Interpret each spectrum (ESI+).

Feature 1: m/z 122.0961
strong (>30%): 77.038 [C6H5+ (C2H7N lost)] 79.054 [C6H7+ (C2H5N lost)]
medium (5-30%): 41.038 [C3H5+ (C5H7N lost)] 42.033 [C2H4N+ (C6H8 lost)] 51.023 [C4H3+ (C4H9N lost)] 53.025 53.038 [C4H5+ (C4H7N lost)] 55.054 [C4H7+ (C4H5N lost)] 56.048 67.041 68.049 [C4H6N+ (C4H6 lost)] 106.065 [C7H8N+ (CH4 lost)] 107.071 120.080
weak (<5%): 66.045 90.048 91.041 92.047
ID: C8H12N+; most likely C8H11N as [M+H]+. No structure assigned. Class: Pyridines and derivatives. (p = 0.97). Observed at 13.8 min.
Possible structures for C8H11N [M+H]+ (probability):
  2,4,6-Trimethylpyridine, Cc1cc(C)nc(C)c1: 28%
  2,3,6-trimethylpyridine, Cc1ccc(C)c(C)n1: 6%
  2,3,5-Trimethylpyridine, Cc1cnc(C)c(C)c1: 4%
  other: 62%

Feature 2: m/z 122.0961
strong (>30%): 53.037 65.038 [C5H5+ (C3H7N lost)] 77.038 [C6H5+ (C2H7N lost)] 79.054 [C6H7+ (C2H5N lost)] 107.072 [C7H9N+•] 120.080
medium (5-30%): 41.036 42.032 49.944 51.022 [C4H3+ (C4H9N lost)] 52.030 64.017 [C4H2N+ (C4H10 lost)] 67.041 75.020 80.017 80.047 91.040 106.065 [C7H8N+ (CH4 lost)]
ID: Composition C8H12N+; not identified further. Class: Pyridines and derivatives. (p = 1.00). Observed at 13.9 min.

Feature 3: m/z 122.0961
strong (>30%): 79.054 [C6H7+ (C2H5N lost)] 122.096 [C8H12N+ (precursor)]
medium (5-30%): 53.038 [C4H5+ (C4H7N lost)] 81.069 [C6H9+ (C2H3N lost)] 106.065 [C7H8N+ (CH4 lost)] 107.073 [C7H9N+•]
weak (<5%): 42.034 [C2H4N+ (C6H8 lost)] 55.054 [C4H7+ (C4H5N lost)] 65.035 66.045 77.036 94.066 [C6H8N+ (C2H4 lost)] 120.080
ID: Composition C8H12N+; not identified further. Class: Pyridines and derivatives. (p = 1.00). Observed at 13.8 min.

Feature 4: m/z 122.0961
strong (>30%): 122.096 [C8H12N+ (precursor)]
medium (5-30%): 53.038 [C4H5+ (C4H7N lost)] 77.039 [C6H5+ (C2H7N lost)] 79.054 [C6H7+ (C2H5N lost)] 81.070 [C6H9+ (C2H3N lost)] 106.064 [C7H8N+ (CH4 lost)]
weak (<5%): 41.038 [C3H5+ (C5H7N lost)] 64.030 79.999 81.055 93.069 95.085 [C7H11+ (HCN lost)] 107.072
ID: Composition C8H12N+; not identified further. Class: Pyridines and derivatives. (p = 1.00). Observed at 13.7 min.

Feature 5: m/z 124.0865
strong (>30%): 42.033 [C2H4N+ (C4H6N2 lost)] 83.060 [C4H7N2+ (C2H3N lost)] 124.087 [C6H10N3+ (precursor)]
medium (5-30%): 66.034 [C4H4N+ (C2H6N2 lost)]
weak (<5%): 42.066 59.061 107.061
ID: Composition C6H10N3+; not identified further. (p = 0.98). Observed at 13.9 min.

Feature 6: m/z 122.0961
strong (>30%): 41.038 [C3H5+ (C5H7N lost)] 77.038 [C6H5+ (C2H7N lost)] 79.054 [C6H7+ (C2H5N lost)] 106.065 [C7H8N+ (CH4 lost)]
medium (5-30%): 42.033 51.023 [C4H3+ (C4H9N lost)] 53.037 65.038 [C5H5+ (C3H7N lost)] 68.049 [C4H6N+ (C4H6 lost)] 92.047 93.057 [C6H7N+•] 118.065 120.080
weak (<5%): 65.941 67.040 107.072 122.093
ID: C8H12N+; most likely C8H11N as [M+H]+. No structure assigned. Class: Pyridines and derivatives. (p = 0.99). Observed at 13.8 min.
Possible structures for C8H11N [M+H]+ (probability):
  2,4,6-Trimethylpyridine, Cc1cc(C)nc(C)c1: 28%
  2,3,6-trimethylpyridine, Cc1ccc(C)c(C)n1: 6%
  2,3,5-Trimethylpyridine, Cc1cnc(C)c(C)c1: 4%
  other: 62%

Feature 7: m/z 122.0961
strong (>30%): 41.038 [C3H5+ (C5H7N lost)] 77.038 [C6H5+ (C2H7N lost)] 79.053 [C6H7+ (C2H5N lost)] 106.065 [C7H8N+ (CH4 lost)]
medium (5-30%): 42.034 [C2H4N+ (C6H8 lost)] 51.022 [C4H3+ (C4H9N lost)] 53.038 [C4H5+ (C4H7N lost)] 65.038 [C5H5+ (C3H7N lost)] 67.041 78.033 [C5H4N+ (C3H8 lost)] 80.057 81.057 90.045 93.056 108.079 120.080 122.094
weak (<5%): 82.066 [C5H8N+ (C3H4 lost)]
ID: C8H12N+; most likely C8H11N as [M+H]+. No structure assigned. Class: Pyridines and derivatives. (p = 0.98). Observed at 13.7 min.
Possible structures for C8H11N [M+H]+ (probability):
  2,4,6-Trimethylpyridine, Cc1cc(C)nc(C)c1: 28%
  2,3,6-trimethylpyridine, Cc1ccc(C)c(C)n1: 6%
  2,3,5-Trimethylpyridine, Cc1cnc(C)c(C)c1: 4%
  other: 62%

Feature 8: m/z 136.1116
strong (>30%): 121.088 [C8H11N+•] 136.112 [C9H14N+ (precursor)]
medium (5-30%): 67.054 [C5H7+ (C4H7N lost)] 93.068 96.080 [C6H10N+ (C3H4 lost)]
weak (<5%): 94.066
ID: Composition C9H14N+; not identified further. (p = 1.00). Observed at 13.7 min.

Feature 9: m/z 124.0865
strong (>30%): 124.087 [C6H10N3+ (precursor)]
medium (5-30%): 42.033 [C2H4N+ (C4H6N2 lost)] 83.060 [C4H7N2+ (C2H3N lost)]
weak (<5%): 66.033 107.060 [C6H7N2+ (NH3 lost)]
ID: Composition C6H10N3+; not identified further. (p = 1.00). Observed at 13.9 min.

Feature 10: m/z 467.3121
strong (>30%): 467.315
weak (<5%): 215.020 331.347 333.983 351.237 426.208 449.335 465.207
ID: Unassigned. Observed at 13.8 min.

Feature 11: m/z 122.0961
strong (>30%): 53.038 [C4H5+ (C4H7N lost)] 65.038 [C5H5+ (C3H7N lost)] 77.038 [C6H5+ (C2H7N lost)] 79.054 [C6H7+ (C2H5N lost)] 106.065 [C7H8N+ (CH4 lost)]
medium (5-30%): 41.038 [C3H5+ (C5H7N lost)] 42.033 [C2H4N+ (C6H8 lost)] 51.023 [C4H3+ (C4H9N lost)] 63.023 [C5H3+ (C3H9N lost)] 66.045 68.049 [C4H6N+ (C4H6 lost)] 80.056 81.059 89.039 91.054 [C7H7+ (CH5N lost)] 92.049 [C6H6N+ (C2H6 lost)] 107.073 [C7H9N+•] 120.080
ID: C8H12N+; most likely C8H11N as [M+H]+. No structure assigned. Class: Pyridines and derivatives. (p = 0.98). Observed at 13.9 min.
Possible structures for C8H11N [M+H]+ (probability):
  2,4,6-Trimethylpyridine, Cc1cc(C)nc(C)c1: 28%
  2,3,6-trimethylpyridine, Cc1ccc(C)c(C)n1: 6%
  2,3,5-Trimethylpyridine, Cc1cnc(C)c(C)c1: 4%
  other: 62%

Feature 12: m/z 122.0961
strong (>30%): 122.096 [C8H12N+ (precursor)]
medium (5-30%): 41.038 [C3H5+ (C5H7N lost)] 53.038 [C4H5+ (C4H7N lost)] 77.039 [C6H5+ (C2H7N lost)] 79.054 [C6H7+ (C2H5N lost)] 81.069 [C6H9+ (C2H3N lost)] 106.064 [C7H8N+ (CH4 lost)] 107.073 [C7H9N+•]
weak (<5%): 65.038 80.049 [C5H6N+ (C3H6 lost)] 80.940 93.068 94.066 [C6H8N+ (C2H4 lost)] 96.079 107.102
ID: Composition C8H12N+; not identified further. Class: Pyridines and derivatives. (p = 1.00). Observed at 13.8 min.

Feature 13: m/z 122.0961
strong (>30%): 79.054 [C6H7+ (C2H5N lost)] 122.096 [C8H12N+ (precursor)]
medium (5-30%): 81.069 [C6H9+ (C2H3N lost)] 107.072 [C7H9N+•]
weak (<5%): 53.037 56.965 66.046 67.054 [C5H7+ (C3H5N lost)] 77.038 [C6H5+ (C2H7N lost)] 79.078 92.049 [C6H6N+ (C2H6 lost)] 94.063 106.064 [C7H8N+ (CH4 lost)] 120.078
ID: C8H12N+; most likely C8H11N as [M+H]+. No structure assigned. Class: Pyridines and derivatives. (p = 0.97). Observed at 13.7 min.
Possible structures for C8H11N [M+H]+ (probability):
  2,4,6-Trimethylpyridine, Cc1cc(C)nc(C)c1: 48%
  2,3,6-trimethylpyridine, Cc1ccc(C)c(C)n1: 6%
  other: 46%

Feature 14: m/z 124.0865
strong (>30%): 42.033 [C2H4N+ (C4H6N2 lost)] 83.060 [C4H7N2+ (C2H3N lost)] 124.086 [C6H10N3+ (precursor)]
medium (5-30%): 66.032 107.061 [C6H7N2+ (NH3 lost)]
weak (<5%): 42.067 53.039
ID: Composition C6H10N3+; not identified further. (p = 1.00). Observed at 13.9 min.

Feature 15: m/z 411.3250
strong (>30%): 113.096 [C7H13O+] 327.232 [C22H31O2+ (C6H12 lost)] 393.313 [C28H41O+ (H2O lost)] 411.325 [C28H43O2+ (precursor)]
medium (5-30%): 57.069 [C4H9+] 69.069 [C5H9+] 71.087 95.086 [C7H11+] 159.079 [C11H11O+] 173.097 173.132 [C13H17+] 215.143 [C15H19O+] 251.180 269.188 299.240 305.234 311.237 [C22H31O+] 375.300
ID: Composition C28H43O2+; not identified further. (p = 0.96). Observed at 13.9 min.

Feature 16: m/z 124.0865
strong (>30%): 42.033 [C2H4N+ (C4H6N2 lost)] 83.060 [C4H7N2+ (C2H3N lost)] 124.087 [C6H10N3+ (precursor)]
medium (5-30%): 107.060 [C6H7N2+ (NH3 lost)]
weak (<5%): 42.067 66.033 [C4H4N+ (C2H6N2 lost)]
ID: Composition C6H10N3+; not identified further. (p = 1.00). Observed at 13.8 min.

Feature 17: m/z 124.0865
strong (>30%): 42.033 [C2H4N+ (C4H6N2 lost)] 83.060 [C4H7N2+ (C2H3N lost)] 124.087 [C6H10N3+ (precursor)]
medium (5-30%): 66.034 [C4H4N+ (C2H6N2 lost)] 107.061 [C6H7N2+ (NH3 lost)]
weak (<5%): 47.993
ID: Composition C6H10N3+; not identified further. (p = 0.98). Observed at 13.7 min.

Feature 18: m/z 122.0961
strong (>30%): 122.096 [C8H12N+ (precursor)]
medium (5-30%): 53.037 77.038 [C6H5+ (C2H7N lost)] 79.054 [C6H7+ (C2H5N lost)] 81.069 [C6H9+ (C2H3N lost)] 107.072 [C7H9N+•]
weak (<5%): 65.038 [C5H5+ (C3H7N lost)] 66.045 67.054 [C5H7+ (C3H5N lost)] 79.080 80.049 [C5H6N+ (C3H6 lost)] 92.049 [C6H6N+ (C2H6 lost)] 93.056 95.084 103.055 106.064 [C7H8N+ (CH4 lost)]
ID: Composition C8H12N+; not identified further. Class: Pyridines and derivatives. (p = 1.00). Observed at 13.9 min.

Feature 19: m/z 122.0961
strong (>30%): 41.037 53.038 [C4H5+ (C4H7N lost)] 77.038 [C6H5+ (C2H7N lost)] 79.054 [C6H7+ (C2H5N lost)] 106.064 [C7H8N+ (CH4 lost)]
medium (5-30%): 42.032 51.022 [C4H3+ (C4H9N lost)] 55.054 [C4H7+ (C4H5N lost)] 65.038 [C5H5+ (C3H7N lost)] 66.045 68.049 [C4H6N+ (C4H6 lost)] 78.040 80.050 [C5H6N+ (C3H6 lost)] 82.065 [C5H8N+ (C3H4 lost)] 92.050 [C6H6N+ (C2H6 lost)] 107.072 118.062 120.078
ID: Composition C8H12N+; not identified further. Class: Pyridines and derivatives. (p = 1.00). Observed at 13.9 min.

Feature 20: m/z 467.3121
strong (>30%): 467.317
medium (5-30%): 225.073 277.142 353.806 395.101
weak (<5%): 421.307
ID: No confident match or formula. Observed at 13.8 min.

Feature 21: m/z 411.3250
strong (>30%): 69.069 [C5H9+] 149.095 [C10H13O+] 201.126 [C14H17O+] 393.312 411.326 [C28H43O2+ (precursor)]
medium (5-30%): 83.084 97.100 [C7H13+] 109.101 [C8H13+] 175.111 [C12H15O+] 191.178 [C14H23+] 241.156 267.175 287.203 292.858 309.220 [C22H29O+] 315.232 [C21H31O2+ (C7H12 lost)] 321.258 [C24H33+ (C4H10O2 lost)] 323.233
ID: Composition C28H43O2+; not identified further. (p = 0.94). Observed at 13.7 min.
Possible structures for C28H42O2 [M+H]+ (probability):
  3beta-hydroxyergosta-8,14,24(28)-trien-7-one, C=C(CCC(C)C1CC=C2C3=C(CCC21C)C1(C)CCC(O)CC1CC3=O)C(C)C: 21%
  C=C(CCC(C)C1CCC2C3CC(=O)C4=CC(=O)CCC4(C)C3CCC12C)C(C)C: 11%
  CC(C)=C(C)CCC(C)C1CCC2C3C4OC4C4=CC(=O)CCC4(C)C3CCC12C: 4%
  other: 64%

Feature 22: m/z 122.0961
strong (>30%): 122.096 [C8H12N+ (precursor)]
medium (5-30%): 53.038 [C4H5+ (C4H7N lost)] 77.038 [C6H5+ (C2H7N lost)] 79.054 [C6H7+ (C2H5N lost)] 81.069 [C6H9+ (C2H3N lost)] 106.064 [C7H8N+ (CH4 lost)] 107.073 [C7H9N+•]
weak (<5%): 41.037 42.033 52.947 65.036 66.046 80.064 82.065 [C5H8N+ (C3H4 lost)]
ID: C8H12N+; most likely C8H11N as [M+H]+. No structure assigned. Class: Pyridines and derivatives. (p = 0.97). Observed at 13.9 min.
Possible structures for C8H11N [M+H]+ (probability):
  2,4,6-Trimethylpyridine, Cc1cc(C)nc(C)c1: 48%
  2,3,6-trimethylpyridine, Cc1ccc(C)c(C)n1: 6%
  other: 46%

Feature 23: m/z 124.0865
strong (>30%): 42.033 [C2H4N+ (C4H6N2 lost)] 83.060 [C4H7N2+ (C2H3N lost)] 124.086 [C6H10N3+ (precursor)]
medium (5-30%): 66.033 [C4H4N+ (C2H6N2 lost)] 107.060 [C6H7N2+ (NH3 lost)]
ID: Composition C6H10N3+; not identified further. (p = 1.00). Observed at 13.7 min.

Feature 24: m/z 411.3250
strong (>30%): 411.327 [C28H43O2+ (precursor)]
medium (5-30%): 133.101 [C10H13+] 149.133 161.096 [C11H13O+] 267.171 269.187 365.321 [C27H41+ (CH2O2 lost)] 393.314 [C28H41O+ (H2O lost)]
weak (<5%): 179.083 239.239 253.161 270.191 287.196 297.217 315.231 [C21H31O2+ (C7H12 lost)] 325.148 394.150 395.335
ID: Composition C28H43O2+; not identified further. Class: Steroids and steroid derivatives. (p = 0.97). Observed at 13.7 min.
Possible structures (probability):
  Ananstrep C, CC(C)C(C)C=CC(C)C1CCC2C3=C(CCC21C)C1(C)CCC(O)CC12OC2C3O as [M+H-H2O]+: 7%
  CC(C)C(C)C=CC(C)C1CCC2(O)C3=CC(=O)C45CC4CCC5(C)C3CCC12C as [M+H]+: 4%
  other: 89%

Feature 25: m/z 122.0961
strong (>30%): 77.038 [C6H5+ (C2H7N lost)] 79.054 [C6H7+ (C2H5N lost)] 106.065 [C7H8N+ (CH4 lost)]
medium (5-30%): 41.038 [C3H5+ (C5H7N lost)] 42.034 [C2H4N+ (C6H8 lost)] 51.022 53.038 [C4H5+ (C4H7N lost)] 65.038 [C5H5+ (C3H7N lost)] 66.046 78.034 [C5H4N+ (C3H8 lost)] 80.049 [C5H6N+ (C3H6 lost)] 91.042 92.049 [C6H6N+ (C2H6 lost)] 107.072 120.081 122.097 [C8H12N+ (precursor)]
weak (<5%): 80.940 94.065 [C6H8N+ (C2H4 lost)]
ID: C8H12N+; most likely C8H11N as [M+H]+. No structure assigned. Class: Pyridines and derivatives. (p = 1.00). Observed at 13.7 min.
Possible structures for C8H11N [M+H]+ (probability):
  2,4,6-Trimethylpyridine, Cc1cc(C)nc(C)c1: 28%
  2,3,6-trimethylpyridine, Cc1ccc(C)c(C)n1: 6%
  2,3,5-Trimethylpyridine, Cc1cnc(C)c(C)c1: 4%
  other: 62%

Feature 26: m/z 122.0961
strong (>30%): 122.096 [C8H12N+ (precursor)]
medium (5-30%): 53.038 [C4H5+ (C4H7N lost)] 77.037 79.054 [C6H7+ (C2H5N lost)] 81.070 [C6H9+ (C2H3N lost)] 106.065 [C7H8N+ (CH4 lost)] 107.072 [C7H9N+•]
weak (<5%): 41.038 [C3H5+ (C5H7N lost)] 42.033 [C2H4N+ (C6H8 lost)] 55.054 [C4H7+ (C4H5N lost)] 65.038 66.046 80.049 81.057 105.068
ID: Composition C8H12N+; not identified further. Class: Pyridines and derivatives. (p = 1.00). Observed at 13.9 min.

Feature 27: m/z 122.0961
strong (>30%): 41.038 [C3H5+ (C5H7N lost)] 51.022 [C4H3+ (C4H9N lost)] 77.038 [C6H5+ (C2H7N lost)] 79.054 [C6H7+ (C2H5N lost)] 106.064 [C7H8N+ (CH4 lost)]
medium (5-30%): 42.032 53.038 [C4H5+ (C4H7N lost)] 56.050 [C3H6N+ (C5H6 lost)] 65.038 [C5H5+ (C3H7N lost)] 67.052 78.034 [C5H4N+ (C3H8 lost)] 80.059 91.054 [C7H7+ (CH5N lost)] 92.048 95.086 [C7H11+ (HCN lost)] 107.072 120.080 122.097 [C8H12N+ (precursor)]
ID: C8H12N+; most likely C8H11N as [M+H]+. No structure assigned. Class: Pyridines and derivatives. (p = 0.99). Observed at 13.9 min.
Possible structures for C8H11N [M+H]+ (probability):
  2,4,6-Trimethylpyridine, Cc1cc(C)nc(C)c1: 28%
  2,3,6-trimethylpyridine, Cc1ccc(C)c(C)n1: 6%
  2,3,5-Trimethylpyridine, Cc1cnc(C)c(C)c1: 4%
  other: 62%

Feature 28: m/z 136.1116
strong (>30%): 55.054 [C4H7+ (C5H7N lost)] 67.041 77.037 92.050 [C6H6N+ (C3H8 lost)] 106.065 [C7H8N+ (C2H6 lost)] 120.080 [C8H10N+ (CH4 lost)] 121.088 [C8H11N+•]
medium (5-30%): 51.023 [C4H3+ (C5H11N lost)] 79.053 [C6H7+ (C3H7N lost)] 80.048 92.076
weak (<5%): 102.041
ID: Composition C9H14N+; not identified further. (p = 1.00). Observed at 13.9 min.

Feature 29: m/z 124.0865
strong (>30%): 42.033 [C2H4N+ (C4H6N2 lost)] 83.060 [C4H7N2+ (C2H3N lost)] 124.087 [C6H10N3+ (precursor)]
medium (5-30%): 107.060 [C6H7N2+ (NH3 lost)]
weak (<5%): 66.032
ID: Composition C6H10N3+; not identified further. (p = 1.00). Observed at 13.7 min.

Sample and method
Species: Aspergillus section Flavi
Instrument: Agilent Quadrupole Time-of-Flight LC/MS
Time: 7 days
Medium: Czapek yeast agar (CYA)
Extract: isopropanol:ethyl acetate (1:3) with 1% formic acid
Material: agar culture plugs
Dataset: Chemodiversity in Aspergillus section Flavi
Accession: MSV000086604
